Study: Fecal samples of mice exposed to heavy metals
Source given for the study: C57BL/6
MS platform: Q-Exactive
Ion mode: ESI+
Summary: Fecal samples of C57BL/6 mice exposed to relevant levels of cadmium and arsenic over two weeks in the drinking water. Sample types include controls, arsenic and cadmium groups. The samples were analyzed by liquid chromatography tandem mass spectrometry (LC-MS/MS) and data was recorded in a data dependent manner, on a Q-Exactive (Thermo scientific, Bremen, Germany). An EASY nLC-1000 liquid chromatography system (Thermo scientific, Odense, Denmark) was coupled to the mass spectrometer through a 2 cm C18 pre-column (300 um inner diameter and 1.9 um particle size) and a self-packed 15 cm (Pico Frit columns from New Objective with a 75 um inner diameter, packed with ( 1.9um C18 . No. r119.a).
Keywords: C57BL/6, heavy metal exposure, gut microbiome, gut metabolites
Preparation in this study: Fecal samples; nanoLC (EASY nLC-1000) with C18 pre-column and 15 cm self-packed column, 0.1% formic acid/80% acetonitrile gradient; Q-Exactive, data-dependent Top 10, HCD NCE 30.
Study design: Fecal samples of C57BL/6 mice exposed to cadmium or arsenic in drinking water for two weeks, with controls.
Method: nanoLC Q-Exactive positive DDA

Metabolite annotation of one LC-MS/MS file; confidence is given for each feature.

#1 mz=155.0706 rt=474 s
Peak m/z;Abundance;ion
57.0345;14;C3H5O+ (C5H6O2 lost)
67.0551;72;C5H7+ (C3H4O3 lost)
69.0707;14;C5H9+ (C3H2O3 lost)
71.0501;15;C4H7O+ (C4H4O2 lost)
81.0707;100;C6H9+ (C2H2O3 lost)
85.0655;15;C5H9O+ (C3H2O2 lost)
90.9484;16;
93.0706;29;C7H9+ (CH2O3 lost)
95.0498;30;C6H7O+ (C2H4O2 lost)
95.0862;95;
97.0654;17;C6H9O+ (C2H2O2 lost)
99.0448;12;C5H7O2+ (C3H4O lost)
109.0654;61;C7H9O+ (CH2O2 lost)
109.1017;98;
111.0810;12;C7H11O+ (CO2 lost)
113.0603;15;C6H9O2+ (C2H2O lost)
119.0861;11;
127.0757;17;C7H11O2+ (CO lost)
137.0603;16;C8H9O2+ (H2O lost)
137.0965;25;
137.1328;19;
155.0707;29;precursor
Assignment: The ion is C8H11O3+. Confidence 1.00.

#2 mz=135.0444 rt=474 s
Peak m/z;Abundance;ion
55.9354;24;
59.0501;9;
72.9379;11;
73.0292;6;
73.0656;43;
77.0393;6;C6H5+ (C2H2O2 lost)
78.9977;6;
79.0550;16;C6H7+ (C2O2 lost)
89.0604;8;
89.9406;5;
90.9484;12;
91.0549;5;C7H7+ (CO2 lost)
93.0706;6;
95.0498;34;
97.0082;16;
98.9759;7;
105.0454;11;
107.0497;100;C7H7O+ (CO lost)
107.0860;23;
107.9510;8;
125.9614;4;
135.0445;36;precursor
Assignment: The ion is C8H7O2+. Confidence 0.94.

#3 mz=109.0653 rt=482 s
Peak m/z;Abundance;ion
53.0396;6;C4H5+ (C3H4O lost)
67.0551;41;C5H7+ (C2H2O lost)
72.9379;12;
79.0550;12;C6H7+ (CH2O lost)
81.0342;100;C5H5O+ (C2H4 lost)
81.0706;26;C6H9+ (CO lost)
82.0740;8;
87.0047;12;
88.0048;8;
89.0025;5;
90.9484;6;
97.0101;4;
109.0653;25;precursor
Assignment: Likely formula C7H8O ([M+H]+, ion C7H9O+). Confidence 0.96.
Candidates for C7H8O [M+H]+, with the chance of each: 2-Allylfuran, C=CCc1ccco1 6%; 3-prop-2-enylfuran, C=CCc1ccoc1 4%; other 90%

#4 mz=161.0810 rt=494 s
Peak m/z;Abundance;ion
55.0552;49;C4H7+
59.0501;9;C3H7O+
69.0708;6;C5H9+ (C2H4O4 lost)
83.0499;21;C5H7O+ (C2H6O3 lost)
84.9604;19;
85.0291;7;C4H5O2+ (C3H8O2 lost)
87.0449;11;C4H7O2+ (C3H6O2 lost)
97.0655;53;C6H9O+ (CH2O2 + H2O lost)
101.0603;31;C5H9O2+ (C2H4O2 lost)
103.0396;24;C4H7O3+ (C3H6O lost)
105.0706;6;
115.0760;19;C6H11O2+ (CH2O2 lost)
117.0706;5;
117.9804;5;
125.0602;100;C7H9O2+ (2 H2O lost)
129.0548;7;C6H9O3+ (CH4O lost)
133.0652;32;
143.0706;5;C7H11O3+ (H2O lost)
Assignment: Likely formula C7H12O4 ([M+H]+, ion C7H13O4+). Confidence 0.93.

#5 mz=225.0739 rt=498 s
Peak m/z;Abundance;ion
57.0709;69;C4H9+
67.0550;12;C5H7+
71.0864;31;C5H11+
81.0707;37;C6H9+
83.0864;20;C6H11+
91.0548;11;C7H7+
93.0705;24;C7H9+
95.0862;59;C7H11+
105.0342;63;C7H5O+
105.0704;23;C8H9+
107.0861;11;C8H11+
109.0652;11;C7H9O+
109.1015;38;
121.0650;11;C8H9O+
123.0811;27;
123.1171;21;
147.0447;21;C9H7O2+ (H7NaO3 lost)
155.0705;29;C8H11O3+ (CH3NaO2 lost)
169.0864;33;
207.1022;10;
207.8766;18;
225.0742;100;precursor
Assignment: Likely formula C9H14O5 ([M+Na]+, ion C9H14NaO5+). Confidence 0.93.

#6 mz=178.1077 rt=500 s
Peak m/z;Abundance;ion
55.0552;22;C4H7+
57.0707;8;C4H9+
59.0501;37;C3H7O+
83.0498;16;C5H7O+ (C2H9NO3 lost)
90.9483;6;
97.0654;27;C6H9O+ (CH7NO3 lost)
101.0603;15;C5H9O2+ (C2H7NO2 lost)
103.0395;34;C4H7O3+ (C3H9NO lost)
113.9639;16;
115.0758;47;C6H11O2+ (CH5NO2 lost)
118.9429;7;
119.0858;16;
121.0652;8;
125.0601;100;C7H9O2+ (2 H2O + NH3 lost)
128.9511;7;
129.9528;10;
141.9586;11;
143.0705;48;C7H11O3+ (H2O + NH3 lost)
159.9460;16;
161.0810;13;C7H13O4+ (NH3 lost)
161.0965;16;
Assignment: The ion is C7H16NO4+. Confidence 0.99.

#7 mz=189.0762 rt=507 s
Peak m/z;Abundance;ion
55.0552;24;C4H7+
69.0708;14;C5H9+
81.0706;13;C6H9+
83.0499;20;C5H7O+
93.0706;17;C7H9+ (CH4O5 lost)
97.0655;24;C6H9O+ (C2H4O4 lost)
101.0602;18;C5H9O2+ (C3H4O3 lost)
103.0397;23;C4H7O3+ (C4H6O2 lost)
106.9052;50;
109.0653;14;C7H9O+ (CH4O4 lost)
111.0446;68;C6H7O2+ (C2H6O3 lost)
111.0808;29;C7H11O+ (CH2O4 lost)
113.0603;23;C6H9O2+ (C2H4O3 lost)
125.0602;100;C7H9O2+ (CH2O2 + H2O lost)
125.0966;17;
131.0708;28;C6H11O3+ (C2H2O2 lost)
135.0446;23;C8H7O2+ (3 H2O lost)
143.0707;22;C7H11O3+ (CH2O2 lost)
147.9315;68;
153.0550;35;C8H9O3+ (2 H2O lost)
153.0912;20;
171.0656;33;C8H11O4+ (H2O lost)
Assignment: The ion is C8H13O5+. Confidence 1.00.

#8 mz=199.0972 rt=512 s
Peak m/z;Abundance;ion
55.0552;15;C4H7+
57.0709;11;C4H9+
69.0708;100;C5H9+
71.0499;10;C4H7O+
83.0863;25;C6H11+
93.0705;16;C7H9+
95.0498;12;C6H7O+
95.0861;11;C7H11+
97.0655;24;C6H9O+
97.1018;16;C7H13+
99.0447;16;C5H7O2+
107.0862;16;C8H11+ (C2H4O4 lost)
109.1017;11;C8H13+ (C2H2O4 lost)
111.0811;27;C7H11O+ (C3H4O3 lost)
111.1174;62;C8H15+ (C2O4 lost)
121.1016;10;C9H13+ (CH2O4 lost)
128.9513;16;
135.0809;21;C9H11O+ (CH2O2 + H2O lost)
139.0757;37;C8H11O2+ (C2H4O2 lost)
153.0913;20;C9H13O2+ (CH2O2 lost)
163.0761;15;C10H11O2+ (2 H2O lost)
181.0864;22;C10H13O3+ (H2O lost)
Assignment: The ion is C10H15O4+. Confidence 1.00.

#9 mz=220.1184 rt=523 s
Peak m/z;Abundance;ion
57.0708;14;C4H9+
69.0707;10;C5H9+
83.0863;7;C6H11+
97.0654;100;C6H9O+
99.0448;5;C5H7O2+
111.0811;15;C7H11O+
115.0759;64;C6H11O2+
121.0654;4;C8H9O+ (CH9NO4 lost)
125.0605;5;C7H9O2+ (C2H9NO3 lost)
127.0391;10;C6H7O3+ (C3H11NO2 lost)
137.0965;13;
139.0760;20;C8H11O2+ (CH7NO3 lost)
143.0707;12;C7H11O3+ (C2H7NO2 lost)
145.0499;10;C6H9O4+ (C3H9NO lost)
153.0907;7;
157.0865;8;C8H13O3+ (CH5NO2 lost)
161.0964;11;
165.0914;14;
167.0710;29;C9H11O3+ (2 H2O + NH3 lost)
175.1482;10;
185.0814;47;C9H13O4+ (H2O + NH3 lost)
193.1600;19;
Assignment: Likely formula C9H14O5 ([M+NH4]+, ion C9H18NO5+). Confidence 0.99.

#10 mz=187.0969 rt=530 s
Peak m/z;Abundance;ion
57.0709;15;C4H9+
67.0551;46;C5H7+
71.0864;18;C5H11+
81.0707;42;C6H9+
83.0500;22;C5H7O+
95.0497;21;C6H7O+ (C3H8O3 lost)
95.0863;44;C7H11+ (C2H4O4 lost)
97.0657;16;C6H9O+ (C3H6O3 lost)
99.0447;17;C5H7O2+ (C4H8O2 lost)
107.0861;15;C8H11+ (CH4O4 lost)
109.0654;55;C7H9O+ (C2H6O3 lost)
109.1018;100;C8H13+ (CH2O4 lost)
111.0446;31;C6H7O2+ (C3H8O2 lost)
119.9758;34;
123.0810;46;
127.0758;28;C7H11O2+ (C2H4O2 lost)
129.0552;51;C6H9O3+ (C3H6O lost)
141.0554;15;C7H9O3+ (C2H6O lost)
141.0914;23;C8H13O2+ (CH2O2 lost)
151.0760;29;C9H11O2+ (2 H2O lost)
169.0864;33;C9H13O3+ (H2O lost)
173.1176;15;
Assignment: The ion is C9H15O4+. Confidence 1.00.

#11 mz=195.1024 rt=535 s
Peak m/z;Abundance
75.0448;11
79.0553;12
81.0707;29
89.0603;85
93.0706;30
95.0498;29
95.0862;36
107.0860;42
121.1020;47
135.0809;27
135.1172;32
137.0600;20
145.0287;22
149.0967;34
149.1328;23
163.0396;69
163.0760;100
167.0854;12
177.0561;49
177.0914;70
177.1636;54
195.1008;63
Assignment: Not annotated.

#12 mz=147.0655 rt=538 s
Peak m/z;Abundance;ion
55.0552;24;C4H7+ (C2H4O4 lost)
59.0502;13;C3H7O+ (C3H4O3 lost)
69.0709;9;C5H9+ (CH2O4 lost)
73.0292;7;C3H5O2+ (C3H6O2 lost)
83.0499;19;C5H7O+ (CH2O2 + H2O lost)
83.0862;13;
84.0814;8;
87.9455;6;
91.0549;15;
95.0166;8;
97.0086;6;
101.0603;100;C5H9O2+ (CH2O2 lost)
106.9051;17;
111.0446;45;C6H7O2+ (2 H2O lost)
111.0812;6;
113.0602;26;
119.0862;15;
123.9649;8;
128.9512;34;
128.9714;11;
129.0552;16;C6H9O3+ (H2O lost)
129.0701;10;
Assignment: Likely formula C6H10O4 ([M+H]+, ion C6H11O4+). Confidence 0.95.

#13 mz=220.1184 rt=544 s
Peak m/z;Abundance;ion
57.0709;28;C4H9+
97.0655;89;C6H9O+
99.0447;15;C5H7O2+
109.1016;18;C8H13+
111.0809;28;C7H11O+
113.0602;13;C6H9O2+
115.0756;32;C6H11O2+
121.0649;17;C8H9O+ (CH9NO4 lost)
125.0602;18;C7H9O2+ (C2H9NO3 lost)
127.0394;16;C6H7O3+ (C3H11NO2 lost)
137.0966;22;
139.0753;33;C8H11O2+ (CH7NO3 lost)
142.9795;14;
153.0911;22;
157.0865;18;C8H13O3+ (CH5NO2 lost)
161.0965;25;
165.0913;28;
167.0706;54;C9H11O3+ (2 H2O + NH3 lost)
167.1067;13;
175.1489;20;
185.0815;100;C9H13O4+ (H2O + NH3 lost)
193.1595;34;
Assignment: Likely formula C9H14O5 ([M+NH4]+, ion C9H18NO5+). Confidence 0.99.

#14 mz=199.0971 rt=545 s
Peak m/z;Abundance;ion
55.0552;13;C4H7+
57.0708;13;C4H9+
69.0708;100;C5H9+
71.0500;12;C4H7O+
83.0863;27;C6H11+
93.0705;21;C7H9+
95.0498;18;C6H7O+
95.0861;13;C7H11+
97.0655;27;C6H9O+
97.1018;16;C7H13+
99.0448;18;C5H7O2+
107.0862;14;C8H11+ (C2H4O4 lost)
111.0809;26;C7H11O+ (C3H4O3 lost)
111.1174;66;C8H15+ (C2O4 lost)
123.0811;14;
128.9513;15;
135.0808;18;C9H11O+ (CH2O2 + H2O lost)
139.0758;26;C8H11O2+ (C2H4O2 lost)
141.0550;15;C7H9O3+ (C3H6O lost)
153.0914;15;C9H13O2+ (CH2O2 lost)
163.0756;17;C10H11O2+ (2 H2O lost)
181.0866;22;C10H13O3+ (H2O lost)
Assignment: The ion is C10H15O4+. Confidence 1.00.

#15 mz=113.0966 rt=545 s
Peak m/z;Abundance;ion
57.0345;23;C3H5O+ (C4H8 lost)
57.0709;13;C4H9+ (C3H4O lost)
65.0395;8;C5H5+ (C2H8O lost)
67.0551;100;C5H7+ (C2H6O lost)
69.0707;9;C5H9+ (C2H4O lost)
71.0500;40;C4H7O+ (C3H6 lost)
72.9381;6;
73.0477;14;
85.0290;10;
85.0655;30;C5H9O+ (C2H4 lost)
91.0582;14;
95.0498;76;
95.0862;41;C7H11+ (H2O lost)
113.0964;11;precursor
Assignment: The ion is C7H13O+. Confidence 1.00.

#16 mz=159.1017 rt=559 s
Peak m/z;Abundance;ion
55.9354;19;
59.0501;13;C3H7O+
67.0552;8;C5H7+ (C3H8O3 lost)
71.0500;8;C4H7O+ (C4H8O2 lost)
72.9380;7;
81.0707;10;C6H9+ (C2H6O3 lost)
89.0605;10;C4H9O2+ (C4H6O lost)
95.0498;18;C6H7O+ (C2H8O2 lost)
95.0862;61;C7H11+ (CH2O2 + H2O lost)
99.0448;11;C5H7O2+ (C3H8O lost)
99.0811;100;C6H11O+ (C2H4O2 lost)
101.0603;82;C5H9O2+ (C3H6O lost)
103.0396;7;C4H7O3+ (C4H8 lost)
113.0602;41;C6H9O2+ (C2H6O lost)
113.9642;28;
114.9718;7;
123.0809;77;
128.9512;32;
135.9457;17;
141.0551;15;
141.0913;51;C8H13O2+ (H2O lost)
146.9618;10;
Assignment: Likely formula C8H14O3 ([M+H]+, ion C8H15O3+). Confidence 0.97.

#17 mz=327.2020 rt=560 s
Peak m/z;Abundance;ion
89.0604;100;C4H9O2+ from *CCOCCO
98.9848;27;
133.0863;39;C6H13O3+ from *CCOCCOCCO
177.1125;4;C8H17O4+ from *CCOCCOCCOCCO
Assignment: Best structure, with high confidence: heptaethylene glycol, OCCOCCOCCOCCOCCOCCOCCO (C14H30O8, [M+H]+). Class: Organooxygen compounds. Confidence 0.96.
Candidates for C14H30O8 [M+H]+, with the chance of each: heptaethylene glycol, OCCOCCOCCOCCOCCOCCOCCO 96%; other 4%

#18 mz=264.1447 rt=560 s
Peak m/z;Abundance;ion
95.0861;5;C7H11+
97.0655;14;C6H9O+
99.0809;6;C6H11O+
101.0602;5;C5H9O2+
103.0396;28;C4H7O3+
109.0654;14;C7H9O+
113.0602;5;C6H9O2+
115.0758;29;C6H11O2+
116.0792;6;
119.0857;6;C9H11+
121.1016;6;C9H13+
123.0810;19;
127.0757;21;C7H11O2+
145.0864;21;C7H13O3+
151.0754;6;C9H11O2+
155.0707;4;C8H11O3+
165.0922;7;C10H13O2+ (CH9NO4 lost)
169.0863;100;C9H13O3+ (C2H9NO3 lost)
183.1020;27;C10H15O3+ (CH7NO3 lost)
193.0867;8;C11H13O3+ (H9NO3 lost)
211.0966;10;
229.1064;5;
Assignment: Likely formula C11H18O6 ([M+NH4]+, ion C11H22NO6+). Confidence 0.95.

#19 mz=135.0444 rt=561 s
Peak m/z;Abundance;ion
55.9353;12;
59.0501;12;
72.9379;6;
73.0292;8;
73.0656;57;
77.0393;6;C6H5+ (C2H2O2 lost)
79.0550;18;C6H7+ (C2O2 lost)
89.0604;10;
90.9483;6;
91.0549;6;C7H7+ (CO2 lost)
93.0705;7;
95.0498;35;
97.0081;5;
98.9759;4;
105.0453;11;
107.0496;100;C7H7O+ (CO lost)
107.0860;30;
107.9511;4;
135.0444;44;precursor
Assignment: The ion is C8H7O2+. Confidence 1.00.

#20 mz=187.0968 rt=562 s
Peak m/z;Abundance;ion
57.0709;4;C4H9+
67.0551;10;C5H7+
71.0864;4;C5H11+
81.0707;35;C6H9+
83.0499;10;C5H7O+
95.0862;9;C7H11+ (C2H4O4 lost)
97.0654;5;C6H9O+ (C3H6O3 lost)
99.0810;6;C6H11O+ (C3H4O3 lost)
109.0654;100;C7H9O+ (C2H6O3 lost)
109.1018;20;C8H13+ (CH2O4 lost)
111.0446;16;C6H7O2+ (C3H8O2 lost)
111.0811;5;C7H11O+ (C2H4O3 lost)
113.0602;5;C6H9O2+ (C3H6O2 lost)
119.9757;8;
123.0809;33;
123.1173;4;
127.0758;15;C7H11O2+ (C2H4O2 lost)
129.0551;7;C6H9O3+ (C3H6O lost)
141.0914;11;C8H13O2+ (CH2O2 lost)
151.0758;8;C9H11O2+ (2 H2O lost)
169.0864;15;C9H13O3+ (H2O lost)
Assignment: The ion is C9H15O4+. Confidence 0.99.

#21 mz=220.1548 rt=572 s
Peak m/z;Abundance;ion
57.0709;7;C4H9+
83.0863;10;C6H11+
97.0654;10;C6H9O+
99.0447;5;C5H7O2+
107.0862;7;C8H11+
109.0652;5;C7H9O+
111.0810;13;C7H11O+
121.1017;21;C9H13+ (CH9NO4 lost)
123.0809;13;
129.0915;24;C7H13O2+ (C3H9NO2 lost)
137.0966;6;C9H13O+ (CH9NO3 lost)
139.0756;22;C8H11O2+ (C2H11NO2 lost)
139.1120;12;C9H15O+ (CH7NO3 lost)
149.0964;20;C10H13O+ (H9NO3 lost)
161.0965;5;
165.0912;6;
167.0708;54;
167.1071;100;C10H15O2+ (2 H2O + NH3 lost)
185.0816;17;
185.1178;27;C10H17O3+ (H2O + NH3 lost)
193.1596;10;
203.1275;7;
Assignment: Likely formula C10H18O4 ([M+NH4]+, ion C10H22NO4+). Confidence 0.91.

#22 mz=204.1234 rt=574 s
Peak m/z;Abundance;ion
81.0706;10;C6H9+
109.0653;100;C7H9O+ (C2H9NO3 lost)
111.0446;9;C6H7O2+ (C3H11NO2 lost)
123.0809;25;
127.0759;8;C7H11O2+ (C2H7NO2 lost)
141.0914;12;C8H13O2+ (CH5NO2 lost)
151.0757;5;C9H11O2+ (2 H2O + NH3 lost)
169.0863;79;C9H13O3+ (H2O + NH3 lost)
Assignment: The ion is C9H18NO4+. Class: Lactones. Confidence 1.00.

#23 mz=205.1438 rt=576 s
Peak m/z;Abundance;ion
81.0706;27;C6H9+
87.0448;100;C4H7O2+
93.0707;14;C7H9+
95.0862;60;C7H11+
97.0654;59;C6H9O+
107.0861;46;C8H11+ (C2H10O4 lost)
109.0653;60;C7H9O+ (C3H12O3 lost)
109.1018;22;C8H13+ (C2H8O4 lost)
110.0686;38;
111.0811;18;C7H11O+ (C3H10O3 lost)
115.0758;23;C6H11O2+ (C4H10O2 lost)
123.0809;58;
123.1173;81;C9H15+ (CH6O4 lost)
133.1015;19;C10H13+ (H8O4 lost)
141.0912;16;C8H13O2+ (C2H8O2 lost)
149.0237;39;
151.0759;50;
151.1121;67;C10H15O+ (3 H2O lost)
169.0862;41;
169.1227;27;C10H17O2+ (2 H2O lost)
170.0897;68;
187.1335;13;C10H19O3+ (H2O lost)
Assignment: Likely formula C10H20O4 ([M+H]+, ion C10H21O4+). Confidence 0.95.

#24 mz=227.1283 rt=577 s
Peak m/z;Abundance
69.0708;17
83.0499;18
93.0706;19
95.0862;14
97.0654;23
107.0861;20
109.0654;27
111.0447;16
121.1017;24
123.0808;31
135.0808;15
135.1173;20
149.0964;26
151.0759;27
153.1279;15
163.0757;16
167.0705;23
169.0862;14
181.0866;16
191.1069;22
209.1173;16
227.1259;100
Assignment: Unassigned.

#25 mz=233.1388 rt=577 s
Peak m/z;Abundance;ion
95.0863;6;C7H11+
97.0654;43;C6H9O+
109.0653;4;C7H9O+
115.0759;100;C6H11O2+
123.0809;11;
141.0549;5;
141.0914;11;C8H13O2+ (C3H8O3 lost)
155.1069;8;C9H15O2+ (C2H6O3 lost)
157.0864;5;C8H13O3+ (C3H8O2 lost)
179.1070;5;C11H15O2+ (3 H2O lost)
199.0970;15;C10H15O4+ (CH6O lost)
217.1080;8;C10H17O5+ (CH4 lost)
Assignment: Likely formula C11H20O5 ([M+H]+, ion C11H21O5+). Confidence 0.96.
